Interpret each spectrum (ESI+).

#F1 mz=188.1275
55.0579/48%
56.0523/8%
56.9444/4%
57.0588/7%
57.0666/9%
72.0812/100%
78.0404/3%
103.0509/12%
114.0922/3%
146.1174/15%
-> C9H18NO3+; most likely C9H17NO3 as [M+H]+. No structure assigned. Likely class: Carboxylic acids and derivatives. RT = 723 s.
Structure candidates for C9H17NO3 [M+H]+, most likely first: 3-methyl-2-(2-methylpropanoylamino)butanoic acid, CC(C)C(=O)NC(C(=O)O)C(C)C: 0.08 | ethyl 2-acetamido-3-methylbutanoate, CCOC(=O)C(NC(C)=O)C(C)C: 0.03 | not listed: 0.89
Peak formulas, by exact mass: 72.0812: C4H10N+ | 146.1174: C7H16NO2+

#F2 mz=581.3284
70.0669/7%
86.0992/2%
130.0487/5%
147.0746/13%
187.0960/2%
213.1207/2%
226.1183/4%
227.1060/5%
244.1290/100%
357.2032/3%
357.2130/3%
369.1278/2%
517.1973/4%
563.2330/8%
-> C27H45N6O8+; most likely C27H44N6O8 as [M+H]+. No structure assigned. Likely class: Polypeptides. RT = 731 s.
Peak formulas, by exact mass: 227.1060: C15H15O2+ | 244.1290: C10H18N3O4+

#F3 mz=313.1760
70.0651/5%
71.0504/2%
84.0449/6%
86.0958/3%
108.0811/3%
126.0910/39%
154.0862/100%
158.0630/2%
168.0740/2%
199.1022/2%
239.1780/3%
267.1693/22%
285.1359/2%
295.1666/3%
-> Composition C15H25N2O5+; not identified further. Likely class: Carboxylic acids and derivatives. RT = 739 s.
Peak formulas, by exact mass: 70.0651: C4H8N+ | 84.0449: C4H6NO+ | 126.0910: C7H12NO+ | 154.0862: C8H12NO2+ | 267.1693: C14H23N2O3+

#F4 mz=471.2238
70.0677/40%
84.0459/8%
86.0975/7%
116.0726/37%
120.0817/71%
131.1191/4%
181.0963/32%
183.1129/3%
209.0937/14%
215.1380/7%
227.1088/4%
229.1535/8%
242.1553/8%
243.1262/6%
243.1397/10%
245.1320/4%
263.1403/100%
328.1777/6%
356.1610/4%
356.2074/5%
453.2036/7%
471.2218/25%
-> C24H31N4O6+; most likely C24H30N4O6 as [M+H]+. No structure assigned. Likely class: Polypeptides. RT = 733 s.
Structure candidates, most likely first: O=C1CCC(C(=O)N2CCCC2C(=O)NC(Cc2ccccc2)C(=O)N2CCCC2C(=O)O)N1 as [M+H]+ (in silico): 0.07 | O=C1CCC(C(=O)N2CCCC2C(=O)N2CCCC2C(=O)NC(Cc2ccccc2)C(=O)O)N1 as [M+H]+ (in silico): 0.05 | NC(CCC(=O)O)C(=O)N1CCCC1C(=O)NC(Cc1ccccc1)C(=O)N1CCCC1C(=O)O as [M+H-H2O]+ (in silico): 0.03 | not listed: 0.85
Peak formulas, by exact mass: 86.0975: C5H12N+ | 120.0817: C8H10N+ | 131.1191: C6H15N2O+ | 181.0963: C9H13N2O2+ | 209.0937: C10H13N2O3+ | 215.1380: C10H19N2O3+ | 229.1535: C11H21N2O3+ | 242.1553: C16H20NO+ | 243.1397: C16H19O2+ | 263.1403: C14H19N2O3+ | 328.1777: C16H26NO6+ | 471.2218: C24H31N4O6+ (precursor)

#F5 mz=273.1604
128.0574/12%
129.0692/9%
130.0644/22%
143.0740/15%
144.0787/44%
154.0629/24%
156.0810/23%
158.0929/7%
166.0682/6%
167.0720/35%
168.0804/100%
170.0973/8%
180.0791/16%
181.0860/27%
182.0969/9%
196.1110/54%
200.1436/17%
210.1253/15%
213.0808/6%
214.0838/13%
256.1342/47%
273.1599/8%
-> C16H21N2O2+; most likely C16H20N2O2 as [M+H]+. No structure assigned. RT = 741 s.
Structure candidates for C16H20N2O2 [M+H]+, most likely first: CC(C)CC1NC(C(=O)O)Cc2c1[nH]c1ccccc21: 0.13 | CCCCC1NC(C(=O)O)Cc2c1[nH]c1ccccc21: 0.06 | CC(C)=CCc1[nH]c2ccccc2c1CC(N)C(=O)O: 0.04 | not listed: 0.77
Peak formulas, by exact mass: 129.0692: C10H9+ | 130.0644: C9H8N+ | 143.0740: C10H9N+• | 156.0810: C11H10N+ | 168.0804: C12H10N+ | 170.0973: C12H12N+ | 182.0969: C13H12N+ | 196.1110: C14H14N+ | 200.1436: C14H18N+ | 256.1342: C16H18NO2+ | 273.1599: C16H21N2O2+ (precursor)

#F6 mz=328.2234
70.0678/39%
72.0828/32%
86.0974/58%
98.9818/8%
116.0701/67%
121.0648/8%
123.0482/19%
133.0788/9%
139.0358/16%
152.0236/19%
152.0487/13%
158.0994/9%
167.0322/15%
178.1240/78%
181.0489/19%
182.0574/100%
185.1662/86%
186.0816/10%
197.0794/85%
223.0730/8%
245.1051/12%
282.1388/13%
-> C16H30N3O4+; most likely C16H29N3O4 as [M+H]+. No structure assigned. Likely class: Carboxylic acids and derivatives. RT = 716 s.
Peak formulas, by exact mass: 86.0974: C5H12N+ | 116.0701: C5H10NO2+ | 121.0648: C8H9O+ | 152.0487: C11H6N+ | 178.1240: C11H16NO+ | 182.0574: C9H10O4+• | 185.1662: C10H21N2O+ | 197.0794: C8H11N3O3+•

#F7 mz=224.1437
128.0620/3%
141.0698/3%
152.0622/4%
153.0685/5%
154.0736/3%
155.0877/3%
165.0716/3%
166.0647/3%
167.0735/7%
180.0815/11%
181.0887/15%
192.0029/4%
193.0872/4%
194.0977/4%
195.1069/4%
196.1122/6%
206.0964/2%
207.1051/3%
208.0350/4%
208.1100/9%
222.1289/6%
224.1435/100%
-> C16H18N+; most likely C16H17N as [M+H]+. No structure assigned. RT = 709 s.
Peak formulas, by exact mass: 128.0620: C10H8+• | 141.0698: C11H9+ | 152.0622: C12H8+• | 166.0647: C12H8N+ | 167.0735: C12H9N+• | 180.0815: C13H10N+ | 181.0887: C13H11N+• | 194.0977: C14H12N+ | 196.1122: C14H14N+ | 224.1435: C16H18N+ (precursor)

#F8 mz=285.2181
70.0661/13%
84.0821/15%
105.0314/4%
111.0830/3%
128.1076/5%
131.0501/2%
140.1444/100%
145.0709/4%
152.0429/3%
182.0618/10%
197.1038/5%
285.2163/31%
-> C15H29N2O3+; most likely C15H28N2O3 as [M+H]+. No structure assigned. RT = 737 s.
Structure candidates for C15H28N2O3 [M+H]+, most likely first: CCCCCN1CCCC1C(=O)NC(C(=O)O)C(C)C: 0.09 | CCCCCC=CCNCC(=O)NC(C(=O)O)C(C)C (in silico): 0.05 | not listed: 0.86
Peak formulas, by exact mass: 70.0661: C4H8N+ | 128.1076: C7H14NO+ | 140.1444: C9H18N+ | 285.2163: C15H29N2O3+ (precursor)

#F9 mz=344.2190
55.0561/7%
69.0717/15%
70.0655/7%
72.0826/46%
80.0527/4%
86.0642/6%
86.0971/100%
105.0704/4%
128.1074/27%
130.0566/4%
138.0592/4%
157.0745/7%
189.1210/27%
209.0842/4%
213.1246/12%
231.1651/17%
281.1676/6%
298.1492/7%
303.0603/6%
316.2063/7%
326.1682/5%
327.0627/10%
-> C16H30N3O5+; most likely C16H29N3O5 as [M+H]+. No structure assigned. RT = 714 s.
Peak formulas, by exact mass: 70.0655: C4H8N+ | 86.0971: C5H12N+ | 128.1074: C7H14NO+ | 213.1246: C10H17N2O3+

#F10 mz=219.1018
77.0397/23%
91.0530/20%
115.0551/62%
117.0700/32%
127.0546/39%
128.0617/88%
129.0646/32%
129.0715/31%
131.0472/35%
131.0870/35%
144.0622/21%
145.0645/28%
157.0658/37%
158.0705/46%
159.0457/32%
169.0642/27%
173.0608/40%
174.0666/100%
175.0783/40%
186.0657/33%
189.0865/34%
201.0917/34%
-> Composition C13H15O3+; not identified further. RT = 724 s.
Peak formulas, by exact mass: 77.0397: C6H5+ | 115.0551: C9H7+ | 117.0700: C9H9+ | 127.0546: C10H7+ | 128.0617: C10H8+• | 145.0645: C10H9O+ | 157.0658: C11H9O+ | 169.0642: C12H9O+ | 173.0608: C11H9O2+ | 174.0666: C11H10O2+• | 201.0917: C13H13O2+

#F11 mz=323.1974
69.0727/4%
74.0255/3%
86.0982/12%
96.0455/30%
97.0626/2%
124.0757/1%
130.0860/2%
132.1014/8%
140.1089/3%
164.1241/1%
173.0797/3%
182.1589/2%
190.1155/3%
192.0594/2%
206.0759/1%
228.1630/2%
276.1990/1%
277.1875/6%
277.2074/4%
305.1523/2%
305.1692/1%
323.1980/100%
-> Not annotated. RT = 715 s

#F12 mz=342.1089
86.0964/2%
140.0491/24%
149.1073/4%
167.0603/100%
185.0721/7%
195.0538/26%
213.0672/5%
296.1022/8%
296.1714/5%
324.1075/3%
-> C17H16N3O5+; most likely C17H15N3O5 as [M+H]+. No structure assigned. Likely class: Carboxylic acids and derivatives. RT = 739 s.
Structure candidates for C17H15N3O5 [M+H]+, most likely first: O=C(O)CCC(NC(=O)c1nccc2c1[nH]c1ccccc12)C(=O)O (in silico): 0.10 | O=C(O)CCC(NC(=O)c1cc2c(cn1)[nH]c1ccccc12)C(=O)O (in silico): 0.09 | not listed: 0.81
Peak formulas, by exact mass: 140.0491: C10H6N+ | 167.0603: C11H7N2+ | 185.0721: C11H9N2O+ | 195.0538: C9H9NO4+• | 213.0672: C12H9N2O2+ | 296.1022: C16H14N3O3+

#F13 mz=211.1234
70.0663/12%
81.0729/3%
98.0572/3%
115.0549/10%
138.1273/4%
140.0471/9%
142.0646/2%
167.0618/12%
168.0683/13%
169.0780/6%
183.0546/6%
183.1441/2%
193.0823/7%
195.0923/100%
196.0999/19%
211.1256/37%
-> C14H15N2+; most likely C14H14N2 as [M+H]+. No structure assigned. RT = 720 s.
Structure candidates for C14H14N2 [M+H]+, most likely first: 1-propan-2-yl-9H-pyrido[3,4-b]indole, CC(C)c1nccc2c1[nH]c1ccccc12: 0.14 | not listed: 0.86
Peak formulas, by exact mass: 70.0663: C4H8N+ | 115.0549: C9H7+ | 167.0618: C11H7N2+ | 168.0683: C11H8N2+• | 195.0923: C13H11N2+ | 196.0999: C13H12N2+• | 211.1256: C14H15N2+ (precursor)

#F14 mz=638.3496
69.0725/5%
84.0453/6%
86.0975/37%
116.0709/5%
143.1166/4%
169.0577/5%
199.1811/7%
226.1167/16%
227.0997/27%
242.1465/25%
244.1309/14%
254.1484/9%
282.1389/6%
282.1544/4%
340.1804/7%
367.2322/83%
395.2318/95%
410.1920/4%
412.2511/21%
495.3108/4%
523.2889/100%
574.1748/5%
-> C29H48N7O9+; most likely C29H47N7O9 as [M+H]+. No structure assigned. Likely class: Polypeptides. RT = 723 s.
Peak formulas, by exact mass: 84.0453: C4H6NO+ | 86.0975: C5H12N+ | 116.0709: C5H10NO2+ | 199.1811: C11H23N2O+ | 227.0997: C5H15N4O6+ | 242.1465: C6H20N5O5+ | 340.1804: C23H22N3+ | 410.1920: C19H28N3O7+

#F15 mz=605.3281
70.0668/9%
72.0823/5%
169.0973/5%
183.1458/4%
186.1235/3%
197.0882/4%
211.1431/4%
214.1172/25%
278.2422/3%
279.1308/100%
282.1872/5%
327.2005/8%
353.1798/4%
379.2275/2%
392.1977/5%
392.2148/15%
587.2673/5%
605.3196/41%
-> C29H45N6O8+; most likely C29H44N6O8 as [M+H]+. No structure assigned. Likely class: Polypeptides. RT = 716 s.
Peak formulas, by exact mass: 169.0973: C8H13N2O2+ | 197.0882: C4H13N4O5+ | 214.1172: C7H14N6O2+• | 279.1308: C9H19N4O6+ | 282.1872: C19H24NO+ | 392.2148: C15H30N5O7+

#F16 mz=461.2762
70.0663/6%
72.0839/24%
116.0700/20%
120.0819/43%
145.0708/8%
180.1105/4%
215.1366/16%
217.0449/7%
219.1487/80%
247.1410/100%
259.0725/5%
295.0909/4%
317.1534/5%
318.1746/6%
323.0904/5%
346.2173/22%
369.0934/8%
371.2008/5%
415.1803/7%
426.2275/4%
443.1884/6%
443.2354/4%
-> C24H37N4O5+; most likely C24H36N4O5 as [M+H]+. No structure assigned. Likely class: Polypeptides. RT = 709 s.
Structure candidates for C24H36N4O5 [M+H]+, most likely first: CC(C)C(NC(=O)C(N)Cc1ccccc1)C(=O)NC(C(=O)N1CCCC1C(=O)O)C(C)C (in silico): 0.13 | CC(C)C(N)C(=O)NC(Cc1ccccc1)C(=O)NC(C(=O)N1CCCC1C(=O)O)C(C)C (in silico): 0.03 | not listed: 0.84
Peak formulas, by exact mass: 70.0663: C4H8N+ | 116.0700: C5H10NO2+ | 120.0819: C8H10N+ | 219.1487: C13H19N2O+ | 247.1410: C9H19N4O4+ | 259.0725: C13H11N2O4+ | 317.1534: C22H21O2+ | 346.2173: C22H26N4+•

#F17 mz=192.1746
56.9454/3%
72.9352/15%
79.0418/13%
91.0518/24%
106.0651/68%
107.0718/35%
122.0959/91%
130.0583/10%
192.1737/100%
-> Composition C13H22N+; not identified further. RT = 736 s.
Peak formulas, by exact mass: 79.0418: C5H5N+• | 106.0651: C7H8N+ | 122.0959: C8H12N+ | 192.1737: C13H22N+ (precursor)

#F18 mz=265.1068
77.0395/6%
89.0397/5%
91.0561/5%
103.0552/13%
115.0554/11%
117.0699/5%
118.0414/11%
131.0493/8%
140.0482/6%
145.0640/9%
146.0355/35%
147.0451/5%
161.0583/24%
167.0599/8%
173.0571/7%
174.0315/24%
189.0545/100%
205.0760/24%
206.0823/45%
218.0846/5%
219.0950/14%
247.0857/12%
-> C14H17O5+; most likely C14H16O5 as [M+H]+. No structure assigned. RT = 737 s.
Peak formulas, by exact mass: 77.0395: C6H5+ | 89.0397: C7H5+ | 103.0552: C8H7+ | 115.0554: C9H7+ | 117.0699: C9H9+ | 118.0414: C8H6O+• | 131.0493: C9H7O+ | 145.0640: C10H9O+ | 146.0355: C9H6O2+• | 147.0451: C9H7O2+ | 174.0315: C10H6O3+• | 189.0545: C11H9O3+

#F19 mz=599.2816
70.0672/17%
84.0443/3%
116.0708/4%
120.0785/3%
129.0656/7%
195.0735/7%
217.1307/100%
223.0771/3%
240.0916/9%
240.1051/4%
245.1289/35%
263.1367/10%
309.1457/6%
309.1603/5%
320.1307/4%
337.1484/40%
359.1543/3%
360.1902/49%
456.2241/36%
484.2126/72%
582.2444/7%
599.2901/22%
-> C29H39N6O8+; most likely C29H38N6O8 as [M+H]+. No structure assigned. RT = 711 s.
Structure candidates for C29H38N6O8 [M+H]+, most likely first: NC(=O)CCC(NC(=O)C1CCC(=O)N1)C(=O)N1CCCC1C(=O)NC(Cc1ccccc1)C(=O)N1CCCC1C(=O)O (in silico): 0.18 | not listed: 0.82
Peak formulas, by exact mass: 116.0708: C5H10NO2+ | 129.0656: C5H9N2O2+ | 195.0735: C4H11N4O5+ | 217.1307: C8H17N4O3+ | 245.1289: C14H17N2O2+ | 309.1603: C19H21N2O2+ | 337.1484: C10H21N6O7+ | 456.2241: C23H30N5O5+ | 599.2901: C29H39N6O8+ (precursor)

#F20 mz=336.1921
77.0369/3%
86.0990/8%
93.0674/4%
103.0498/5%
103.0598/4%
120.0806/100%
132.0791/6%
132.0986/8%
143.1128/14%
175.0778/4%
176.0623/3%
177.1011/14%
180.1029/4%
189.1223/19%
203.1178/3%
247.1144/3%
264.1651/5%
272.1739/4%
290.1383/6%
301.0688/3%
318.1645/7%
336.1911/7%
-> C17H26N3O4+; most likely C17H25N3O4 as [M+H]+. No structure assigned. RT = 737 s.
Structure candidates for C17H25N3O4 [M+H]+, most likely first: Phe-Gly-Leu, CC(C)CC(NC(=O)CNC(=O)C(N)Cc1ccccc1)C(=O)O: 0.46 | Phe-Gly-Ile, CCC(C)C(NC(=O)CNC(=O)C(N)Cc1ccccc1)C(=O)O: 0.05 | not listed: 0.49
Peak formulas, by exact mass: 103.0498: C3H7N2O2+ | 120.0806: C8H10N+ | 290.1383: C16H20NO4+ | 336.1911: C17H26N3O4+ (precursor)

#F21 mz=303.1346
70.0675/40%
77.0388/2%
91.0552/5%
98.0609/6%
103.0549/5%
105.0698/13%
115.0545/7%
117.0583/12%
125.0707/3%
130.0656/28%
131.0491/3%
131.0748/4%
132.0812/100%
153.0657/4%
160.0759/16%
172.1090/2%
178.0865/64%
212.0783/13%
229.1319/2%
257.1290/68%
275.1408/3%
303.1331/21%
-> C16H19N2O4+; most likely C16H18N2O4 as [M+H]+. No structure assigned. Likely class: Carboxylic acids and derivatives. RT = 741 s.
Structure candidates for C16H18N2O4 [M+H]+, most likely first: O=C(O)CN1C(=O)C2CCCN2C(=O)C1Cc1ccccc1 (in silico): 0.16 | not listed: 0.84
Peak formulas, by exact mass: 91.0552: C7H7+ | 98.0609: C5H8NO+ | 103.0549: C8H7+ | 105.0698: C8H9+ | 115.0545: C9H7+ | 117.0583: C8H7N+• | 130.0656: C9H8N+ | 132.0812: C9H10N+ | 153.0657: C7H9N2O2+ | 160.0759: C10H10NO+ | 178.0865: C10H12NO2+ | 212.0783: C9H12N2O4+• | 257.1290: C15H17N2O2+ | 303.1331: C16H19N2O4+ (precursor)

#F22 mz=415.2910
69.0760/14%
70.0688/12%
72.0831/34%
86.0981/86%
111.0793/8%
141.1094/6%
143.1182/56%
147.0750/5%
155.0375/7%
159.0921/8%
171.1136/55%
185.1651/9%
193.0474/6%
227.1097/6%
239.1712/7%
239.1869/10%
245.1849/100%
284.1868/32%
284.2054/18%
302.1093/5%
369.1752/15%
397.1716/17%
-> C20H39N4O5+; most likely C20H38N4O5 as [M+H]+. No structure assigned. RT = 733 s.
Peak formulas, by exact mass: 143.1182: C7H15N2O+ | 159.0921: C10H11N2+ | 171.1136: C8H15N2O2+ | 185.1651: C10H21N2O+ | 239.1712: C8H23N4O4+ | 239.1869: C12H23N4O+ | 245.1849: C12H25N2O3+ | 284.1868: C15H26NO4+

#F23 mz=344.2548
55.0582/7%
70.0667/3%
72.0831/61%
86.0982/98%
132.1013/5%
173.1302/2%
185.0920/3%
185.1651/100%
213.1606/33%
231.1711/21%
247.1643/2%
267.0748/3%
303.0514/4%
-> No confident match or formula. RT = 729 s

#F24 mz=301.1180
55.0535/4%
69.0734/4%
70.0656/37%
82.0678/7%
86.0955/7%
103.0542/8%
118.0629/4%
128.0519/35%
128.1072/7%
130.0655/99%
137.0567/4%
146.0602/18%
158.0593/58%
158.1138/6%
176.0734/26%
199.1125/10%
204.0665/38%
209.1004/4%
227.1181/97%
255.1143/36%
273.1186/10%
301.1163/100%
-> Composition C16H17N2O4+; not identified further. RT = 726 s.
Peak formulas, by exact mass: 55.0535: C4H7+ | 70.0656: C4H8N+ | 103.0542: C8H7+ | 130.0655: C9H8N+ | 137.0567: C3H9N2O4+ | 146.0602: C9H8NO+ | 158.0593: C10H8NO+ | 199.1125: C14H15O+ | 204.0665: C11H10NO3+ | 227.1181: C14H15N2O+ | 255.1143: C15H15N2O2+ | 301.1163: C16H17N2O4+ (precursor)

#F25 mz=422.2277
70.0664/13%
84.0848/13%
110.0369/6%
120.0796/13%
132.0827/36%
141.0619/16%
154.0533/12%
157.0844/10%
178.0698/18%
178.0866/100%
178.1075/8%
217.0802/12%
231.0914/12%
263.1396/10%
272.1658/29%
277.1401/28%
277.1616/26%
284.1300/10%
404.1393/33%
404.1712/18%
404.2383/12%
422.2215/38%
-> No annotation. RT = 721 s

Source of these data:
Source given for the study: vinegar
Mass spectrometer: Agilent 5977B,  TripleTOF5600
Material: commercial vinegar
Dataset: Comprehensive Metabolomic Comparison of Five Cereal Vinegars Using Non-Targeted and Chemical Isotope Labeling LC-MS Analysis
